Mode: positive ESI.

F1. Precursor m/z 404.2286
57.0338=12(C3H5O+) 69.0698=9(C5H9+) 74.0965=100 85.0285=7(C4H5O2+) 93.0702=7(C7H9+) 95.0495=8(C6H7O+) 95.0859=13(C7H11+) 97.0651=74(C6H9O+) 99.0444=20(C5H7O2+) 101.0601=24(C5H9O2+) 107.0859=6(C8H11+) 109.0649=23(C7H9O+) 109.1014=9(C8H13+) 111.0443=15(C6H7O2+) 111.0810=14(C7H11O+) 113.0599=16(C6H9O2+) 115.0756=86(C6H11O2+) 121.1014=9(C9H13+) 123.0805=27(C8H11O+) 125.0597=29(C7H9O2+) 125.0958=7(C8H13O+) 127.0756=7(C7H11O2+) 130.1590=20 137.0959=8(C9H13O+) 139.0755=7(C8H11O2+) 143.0701=12(C7H11O3+) 145.0497=7(C6H9O4+) 153.0913=10(C9H13O2+) 157.0860=6(C8H13O3+) 165.0907=13(C10H13O2+) 167.1067=7(C10H15O2+) 169.0859=34(C9H13O3+) 243.1224=8(C12H19O5+) 369.1915=8(C19H29O7+ (H2O + NH3 lost)) 387.2017=10(C19H31O8+ (NH3 lost)) 404.2227=26
Annotation: Composition C19H34NO8+; not identified further. Elutes at 278 s.

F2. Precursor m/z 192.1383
58.0653=13(C3H8N+) 105.0702=10(C8H9+ (C4H9NO lost)) 105.9632=1 128.0193=2 133.0648=51(C9H9O+ (C3H9N lost)) 192.1381=100(precursor)
Annotation: Composition C12H18NO+; not identified further. Elutes at 280 s.
Possible structures for C12H18NO [M]+ (probability): (4-acetylphenyl)methyl-trimethylazanium, CC(=O)c1ccc(C[N+](C)(C)C)cc1, p=0.30 | something else, p=0.70

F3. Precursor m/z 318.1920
55.0545=4(C4H7+) 57.0337=4(C3H5O+) 59.0493=3 69.0699=2 73.0648=4 83.0492=1 85.0285=2 95.0858=6(C7H11+) 97.0651=37(C6H9O+) 99.0443=100(C5H7O2+) 99.0807=1 101.0601=10(C5H9O2+) 103.0394=1 109.0650=4(C7H9O+) 109.1014=2 111.0443=3 113.0598=1 115.0755=21(C6H11O2+) 123.0806=4 125.0598=3 127.0753=1 137.0959=2 141.0908=2 143.0703=2 145.0496=3 157.0859=43(C8H13O3+) 165.0909=2 169.0858=4 203.0911=2 243.1228=2 301.1645=2 318.1913=16(precursor)
Annotation: Composition C15H28NO6+; not identified further. Elutes at 281 s.

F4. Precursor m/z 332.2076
74.0965=49 81.0700=18(C6H9+) 85.0649=20(C5H9O+) 93.0701=28(C7H9+) 95.0857=26(C7H11+) 97.0651=60(C6H9O+) 99.0444=42(C5H7O2+) 99.0808=20(C6H11O+) 101.0601=38(C5H9O2+) 107.0859=22(C8H11+) 109.0652=48(C7H9O+) 109.1015=18(C8H13+) 111.0443=49(C6H7O2+) 111.0807=48(C7H11O+) 113.0600=100(C6H9O2+) 115.0757=24(C6H11O2+) 121.1013=28(C9H13+) 123.0805=41(C8H11O+) 125.0596=34(C7H9O2+) 125.0961=37(C8H13O+) 127.0754=30(C7H11O2+) 131.0702=63(C6H11O3+) 135.0805=15(C9H11O+) 149.0961=24(C10H13O+) 153.0911=45(C9H13O2+) 167.1067=47(C10H15O2+) 169.0861=75(C9H13O3+) 191.1065=21 209.1172=26 237.1126=24(C13H17O4+ (C3H13NO2 lost)) 255.1232=21(C13H19O5+ (C3H11NO lost)) 261.1490=24(C16H21O3+ (H9NO3 lost)) 279.1589=30(C16H23O4+ (2 H2O + NH3 lost)) 297.1337=38 297.1702=51(C16H25O5+ (H2O + NH3 lost)) 315.1443=37
Annotation: Tentative composition C16H30NO6+. Elutes at 282 s.

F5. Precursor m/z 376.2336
55.0545=8(C4H7+) 74.0965=100 81.0701=11(C6H9+) 83.0493=13(C5H7O+) 85.0286=10(C4H5O2+) 85.0649=11(C5H9O+) 93.0699=11(C7H9+) 95.0494=12(C6H7O+) 95.0858=42(C7H11+) 97.0651=73(C6H9O+) 99.0444=59(C5H7O2+) 99.0810=12(C6H11O+) 101.0601=35(C5H9O2+) 107.0857=11(C8H11+) 109.0651=31(C7H9O+) 109.1014=21(C8H13+) 111.0441=14(C6H7O2+) 111.0807=26(C7H11O+) 113.0599=37(C6H9O2+) 113.0962=8(C7H13O+) 115.0755=35(C6H11O2+) 121.1013=16(C9H13+) 123.0806=42(C8H11O+) 125.0598=20(C7H9O2+) 125.0959=15(C8H13O+) 127.0755=9(C7H11O2+) 137.0959=23(C9H13O+) 139.0754=18(C8H11O2+) 141.0909=14(C8H13O2+) 153.0914=17(C9H13O2+) 155.1064=16(C9H15O2+) 157.0862=18(C8H13O3+) 165.0909=11(C10H13O2+) 169.0861=30(C9H13O3+) 197.1173=9(C11H17O3+) 341.1964=11(C18H29O6+ (H2O + NH3 lost))
Annotation: Composition C18H34NO7+; not identified further. Elutes at 285 s.

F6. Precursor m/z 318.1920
55.0545=5(C4H7+) 57.0337=4(C3H5O+) 59.0494=12(C3H7O+) 69.0699=7(C5H9+) 73.0649=3 83.0493=4 95.0858=18(C7H11+) 97.0651=100(C6H9O+) 99.0444=81(C5H7O2+) 99.0807=6(C6H11O+) 101.0601=65(C5H9O2+) 109.0651=9(C7H9O+) 109.1015=8(C8H13+) 111.0808=7(C7H11O+) 113.0600=11(C6H9O2+) 113.0963=8(C7H13O+) 115.0756=60(C6H11O2+) 119.0857=3 123.0806=22(C8H11O+) 125.0598=9(C7H9O2+) 127.0753=4 137.0960=17(C9H13O+) 141.0908=4 143.0703=9(C7H11O3+) 147.0805=4(C10H11O+) 155.1067=9(C9H15O2+) 157.0860=32(C8H13O3+) 165.0910=11(C10H13O2+) 169.0859=4(C9H13O3+) 179.1064=4 183.1016=8(C10H15O3+) 207.1017=4 223.1329=4(C13H19O3+ (C2H9NO3 lost)) 225.1127=3 301.1647=12(C15H25O6+ (NH3 lost)) 318.1916=13(precursor)
Annotation: Composition C15H28NO6+; not identified further. Elutes at 287 s.

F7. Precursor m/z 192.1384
58.0653=14(C3H8N+) 105.0702=10(C8H9+ (C4H9NO lost)) 128.0193=1 133.0648=52(C9H9O+ (C3H9N lost)) 192.1381=100(precursor)
Annotation: Composition C12H18NO+; not identified further. Elutes at 287 s.
Possible structures for C12H18NO [M]+ (probability): (4-acetylphenyl)methyl-trimethylazanium, CC(=O)c1ccc(C[N+](C)(C)C)cc1, p=0.30 | something else, p=0.70

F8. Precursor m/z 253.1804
69.0699=6(C5H9+) 71.0492=9(C4H7O+) 81.0700=11(C6H9+) 85.0649=39(C5H9O+) 87.0443=6(C4H7O2+) 93.0702=14(C7H9+) 95.0858=11(C7H11+) 97.0651=14(C6H9O+) 99.0443=23(C5H7O2+) 99.0807=13(C6H11O+) 105.0702=6(C8H9+) 107.0858=18(C8H11+) 109.1014=9(C8H13+) 111.0807=84(C7H11O+) 113.0599=11(C6H9O2+) 115.0756=9(C6H11O2+) 119.0857=9(C9H11+) 121.1013=11(C9H13+) 123.0806=10(C8H11O+) 125.0962=100(C8H13O+) 133.1012=10(C10H13+) 135.1168=16(C10H15+) 137.0959=6(C9H13O+) 141.0909=5(C8H13O2+) 147.1169=8(C11H15+) 149.1325=13(C11H17+) 155.1067=7(C9H15O2+ (C6H10O lost)) 159.1168=15(C12H15+ (C3H10O3 lost)) 175.1481=11(C13H19+ (C2H6O3 lost)) 177.1273=23(C12H17O+ (C3H8O2 lost)) 195.1378=16(C12H19O2+ (C3H6O lost)) 199.1480=7(C15H19+ (3 H2O lost)) 217.1589=20(C15H21O+ (2 H2O lost)) 235.1343=6 235.1695=31(C15H23O2+ (H2O lost)) 253.1799=37(precursor)
Annotation: Composition C15H25O3+; not identified further. Elutes at 287 s.

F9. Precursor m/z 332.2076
71.0856=30(C5H11+) 74.0965=97 81.0701=36(C6H9+) 83.0494=26(C5H7O+) 89.0598=46(C4H9O2+) 95.0857=43(C7H11+) 97.0651=100(C6H9O+) 99.0443=72(C5H7O2+) 99.0808=52(C6H11O+) 101.0603=58(C5H9O2+) 109.0652=59(C7H9O+) 109.1013=36(C8H13+) 111.0443=58(C6H7O2+) 111.0808=53(C7H11O+) 113.0599=67(C6H9O2+) 115.0756=46(C6H11O2+) 121.0648=78(C8H9O+) 123.0807=64(C8H11O+) 125.0964=48(C8H13O+) 127.0754=41(C7H11O2+) 139.0753=29(C8H11O2+) 141.0543=28(C7H9O3+) 141.0909=26(C8H13O2+) 165.0909=42(C10H13O2+) 167.1070=38(C10H15O2+) 169.0861=93(C9H13O3+) 181.0859=36(C10H13O3+) 209.1172=26 233.1898=29 251.2009=46 255.1220=28(C13H19O5+ (C3H11NO lost)) 269.2115=55 279.1596=51(C16H23O4+ (2 H2O + NH3 lost)) 297.1700=81(C16H25O5+ (H2O + NH3 lost)) 315.1810=37(C16H27O6+ (NH3 lost)) 332.2071=28(precursor)
Annotation: Composition C16H30NO6+; not identified further. Elutes at 288 s.

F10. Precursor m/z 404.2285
74.0965=100 83.0494=5(C5H7O+) 85.0286=4(C4H5O2+) 93.0702=6(C7H9+) 95.0494=4 95.0857=7(C7H11+) 97.0651=31(C6H9O+) 99.0443=11(C5H7O2+) 101.0600=11(C5H9O2+) 105.0702=15(C8H9+) 106.0735=8 107.0857=4 109.0651=11(C7H9O+) 109.1016=5(C8H13+) 111.0444=7(C6H7O2+) 111.0807=7(C7H11O+) 113.0599=9(C6H9O2+) 115.0756=23(C6H11O2+) 121.0649=10(C8H9O+) 121.1013=5(C9H13+) 122.0682=4 123.0805=12(C8H11O+) 125.0597=10(C7H9O2+) 125.0960=4(C8H13O+) 127.0752=6(C7H11O2+) 130.1590=5 137.0962=4 139.0754=6(C8H11O2+) 141.0914=3 143.0706=4 145.0497=4 153.0910=5(C9H13O2+) 157.0867=3 169.0860=13(C9H13O3+) 203.0908=3 387.2016=7(C19H31O8+ (NH3 lost))
Annotation: Tentative composition C19H34NO8+. Elutes at 290 s.

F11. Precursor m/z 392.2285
55.0545=14(C4H7+) 57.0337=14(C3H5O+) 59.0493=16(C3H7O+) 67.0542=10(C5H7+) 69.0699=18(C5H9+) 71.0492=20(C4H7O+) 74.0965=47 81.0701=9(C6H9+) 93.0702=13(C7H9+) 95.0496=11(C6H7O+) 95.0858=28(C7H11+) 97.0651=100(C6H9O+) 99.0444=57(C5H7O2+) 99.0807=9(C6H11O+) 101.0601=30(C5H9O2+) 109.0650=20(C7H9O+) 109.1013=17(C8H13+) 111.0807=19(C7H11O+) 113.0599=54(C6H9O2+) 113.0961=15(C7H13O+) 115.0756=42(C6H11O2+) 121.0649=30(C8H9O+) 121.1013=9(C9H13+) 123.0806=21(C8H11O+) 125.0597=14(C7H9O2+) 127.0756=9(C7H11O2+) 137.0958=25(C9H13O+) 139.0753=26(C8H11O2+) 149.0234=23(C8H5O3+) 149.0599=19(C9H9O2+) 150.0267=12 155.1066=38(C9H15O2+) 157.0862=15(C8H13O3+) 167.0702=40(C9H11O3+) 169.0861=14(C9H13O3+) 185.0807=35(C9H13O4+)
Annotation: Composition C18H34NO8+; not identified further. Elutes at 291 s.

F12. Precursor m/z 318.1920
59.0494=12(C3H7O+) 69.0699=8(C5H9+) 74.0965=5 83.0493=6(C5H7O+) 93.0703=5(C7H9+) 95.0858=20(C7H11+) 97.0651=100(C6H9O+) 99.0444=55(C5H7O2+) 99.0807=7(C6H11O+) 101.0601=71(C5H9O2+) 109.0651=13(C7H9O+) 109.1015=12(C8H13+) 111.0807=11(C7H11O+) 113.0600=24(C6H9O2+) 113.0964=7(C7H13O+) 115.0756=53(C6H11O2+) 121.1010=5(C9H13+) 123.0806=20(C8H11O+) 125.0598=9(C7H9O2+) 127.0754=5(C7H11O2+) 137.0961=21(C9H13O+) 143.0705=10(C7H11O3+) 153.0912=5(C9H13O2+) 155.1066=11(C9H15O2+) 157.0860=19(C8H13O3+) 165.0909=9(C10H13O2+) 169.0861=10(C9H13O3+) 177.1272=6(C12H17O+) 179.1066=5 183.1013=9(C10H15O3+) 195.1380=9(C12H19O2+) 223.1331=13(C13H19O3+ (C2H9NO3 lost)) 241.1436=10(C13H21O4+ (C2H7NO2 lost)) 283.1542=6(C15H23O5+ (H2O + NH3 lost)) 301.1642=13(C15H25O6+ (NH3 lost)) 318.1918=6(precursor)
Annotation: Composition C15H28NO6+; not identified further. Elutes at 292 s.

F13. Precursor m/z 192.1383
58.0654=13(C3H8N+) 105.0702=10(C8H9+ (C4H9NO lost)) 105.9633=1 128.0193=2 133.0648=51(C9H9O+ (C3H9N lost)) 192.1381=100(precursor)
Annotation: Composition C12H18NO+; not identified further. Elutes at 294 s.
Possible structures for C12H18NO [M]+ (probability): (4-acetylphenyl)methyl-trimethylazanium, CC(=O)c1ccc(C[N+](C)(C)C)cc1, p=0.30 | something else, p=0.70

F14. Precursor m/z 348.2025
55.0545=33(C4H7+) 57.0338=14(C3H5O+) 59.0494=16(C3H7O+) 67.0544=10(C5H7+) 69.0699=22(C5H9+) 71.0492=16(C4H7O+) 73.0649=9(C4H9O+) 74.0965=24 79.0544=8(C6H7+) 81.0701=9(C6H9+) 83.0493=11(C5H7O+) 85.0286=19(C4H5O2+) 85.0650=8(C5H9O+) 93.0703=19(C7H9+) 95.0495=10(C6H7O+) 95.0859=44(C7H11+) 97.0652=100(C6H9O+) 99.0444=70(C5H7O2+) 99.0809=9(C6H11O+) 101.0601=42(C5H9O2+) 103.0393=29(C4H7O3+) 107.0859=11(C8H11+) 109.0652=14(C7H9O+) 111.0807=28(C7H11O+) 112.0887=9 113.0599=61(C6H9O2+) 115.0755=17(C6H11O2+) 119.0857=8(C9H11+) 121.1014=14(C9H13+) 123.0806=36(C8H11O+) 125.0598=30(C7H9O2+) 131.0704=36(C6H11O3+) 137.0959=15(C9H13O+) 161.0960=10(C11H13O+) 169.0864=10(C9H13O3+) 183.1014=10(C10H15O3+)
Annotation: Composition C16H30NO7+; not identified further. Elutes at 294 s.

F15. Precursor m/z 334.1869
55.0545=11(C4H7+) 57.0338=18(C3H5O+) 59.0494=18(C3H7O+) 69.0700=16(C5H9+) 71.0491=14(C4H7O+) 73.0649=53(C4H9O+) 74.0965=26 81.0701=19(C6H9+) 83.0492=16(C5H7O+) 85.0650=11(C5H9O+) 95.0494=12(C6H7O+) 95.0858=33(C7H11+) 97.0651=100(C6H9O+) 99.0444=60(C5H7O2+) 99.0808=18(C6H11O+) 101.0601=81(C5H9O2+) 109.0651=42(C7H9O+) 109.1017=18(C8H13+) 111.0442=25(C6H7O2+) 111.0808=25(C7H11O+) 113.0600=45(C6H9O2+) 115.0756=76(C6H11O2+) 117.0548=19(C5H9O3+) 121.1013=14(C9H13+) 123.0807=34(C8H11O+) 125.0599=19(C7H9O2+) 125.0962=16(C8H13O+) 127.0759=19(C7H11O2+) 137.0959=19(C9H13O+) 139.0753=13(C8H11O2+) 143.0702=13(C7H11O3+) 157.0865=18(C8H13O3+) 169.0860=44(C9H13O3+) 173.1163=16 311.0349=14 317.1584=21(C15H25O7+ (NH3 lost))
Annotation: Composition C15H28NO7+; not identified further. Elutes at 295 s.

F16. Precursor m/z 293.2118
71.0493=43(C4H7O+) 81.0701=25(C6H9+) 85.0650=32(C5H9O+) 93.0701=27(C7H9+) 95.0859=27(C7H11+) 99.0445=22(C5H7O2+) 99.0807=17(C6H11O+) 101.0601=100(C5H9O2+) 105.0703=23(C8H9+) 107.0860=44(C8H11+) 109.0650=22(C7H9O+) 109.1013=29(C8H13+) 119.0856=25(C9H11+) 121.1014=32(C9H13+) 123.0806=55(C8H11O+) 123.1171=17(C9H15+) 125.0963=39(C8H13O+) 127.0754=17(C7H11O2+) 127.1117=42(C8H15O+) 131.0853=18(C10H11+) 133.1010=23(C10H13+) 135.1166=21(C10H15+) 137.0958=17(C9H13O+) 145.1014=21(C11H13+) 147.1168=29(C11H15+) 149.0963=22(C10H13O+) 155.1068=28(C9H15O2+) 159.1168=18(C12H15+) 175.1479=17(C13H19+) 177.1272=17(C12H17O+) 189.1276=31(C13H17O+) 193.1589=21(C13H21O+) 257.1897=29(C18H25O+ (2 H2O lost)) 275.1651=18 275.2011=60(C18H27O2+ (H2O lost)) 293.2115=65(precursor)
Annotation: Composition C18H29O3+; not identified further. Elutes at 296 s.

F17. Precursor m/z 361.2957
57.0701=20(C4H9+) 67.0542=19(C5H7+) 69.0700=43(C5H9+) 74.0964=43 81.0700=100(C6H9+) 85.0650=41(C5H9O+) 93.0702=54(C7H9+) 95.0494=21(C6H7O+) 95.0859=89(C7H11+) 97.0651=60(C6H9O+) 99.0444=28(C5H7O2+) 99.0808=36(C6H11O+) 105.0703=32(C8H9+) 107.0858=42(C8H11+) 109.0651=29(C7H9O+) 109.1016=86(C8H13+) 111.0807=36(C7H11O+) 116.0530=23 119.0860=40(C9H11+) 121.1013=74(C9H13+) 123.0807=26(C8H11O+) 123.1169=77(C9H15+) 125.0962=29(C8H13O+) 130.1593=55 133.1012=38(C10H13+) 135.1168=51(C10H15+) 139.1120=20(C9H15O+) 147.1169=29(C11H15+) 149.1326=41(C11H17+) 153.1275=26(C10H17O+) 159.1169=21(C12H15+) 173.1326=20(C13H17+) 189.1641=25(C14H21+) 225.1858=27 289.2534=24(C20H33O+ (H8O4 lost)) 307.2641=51(C20H35O2+ (3 H2O lost))
Annotation: C20H41O5+; most likely C20H40O5 as [M+H]+. No structure assigned. Elutes at 296 s.

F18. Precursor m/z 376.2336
59.0493=9(C3H7O+) 74.0965=100 81.0700=12(C6H9+) 83.0494=10(C5H7O+) 85.0284=8(C4H5O2+) 85.0649=9(C5H9O+) 89.0599=29(C4H9O2+) 93.0701=11(C7H9+) 95.0493=11(C6H7O+) 95.0858=22(C7H11+) 97.0651=60(C6H9O+) 99.0443=85(C5H7O2+) 99.0808=14(C6H11O+) 101.0601=32(C5H9O2+) 107.0860=10(C8H11+) 109.0650=22(C7H9O+) 109.1015=12(C8H13+) 111.0444=21(C6H7O2+) 111.0807=28(C7H11O+) 113.0600=27(C6H9O2+) 115.0756=27(C6H11O2+) 121.1014=12(C9H13+) 123.0806=26(C8H11O+) 125.0599=18(C7H9O2+) 127.0756=8(C7H11O2+) 130.1592=9 133.0858=13(C6H13O3+) 137.0960=17(C9H13O+) 139.0753=12(C8H11O2+) 153.0908=10(C9H13O2+) 155.1067=10(C9H15O2+) 157.0859=21(C8H13O3+) 169.0859=14(C9H13O3+) 171.0652=11(C8H11O4+) 193.1225=8(C12H17O2+) 341.1967=8(C18H29O6+ (H2O + NH3 lost))
Annotation: Composition C18H34NO7+; not identified further. Elutes at 298 s.

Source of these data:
Species named by the depositors: Cyanobacteria
Instrument: Q Exactive
Preparation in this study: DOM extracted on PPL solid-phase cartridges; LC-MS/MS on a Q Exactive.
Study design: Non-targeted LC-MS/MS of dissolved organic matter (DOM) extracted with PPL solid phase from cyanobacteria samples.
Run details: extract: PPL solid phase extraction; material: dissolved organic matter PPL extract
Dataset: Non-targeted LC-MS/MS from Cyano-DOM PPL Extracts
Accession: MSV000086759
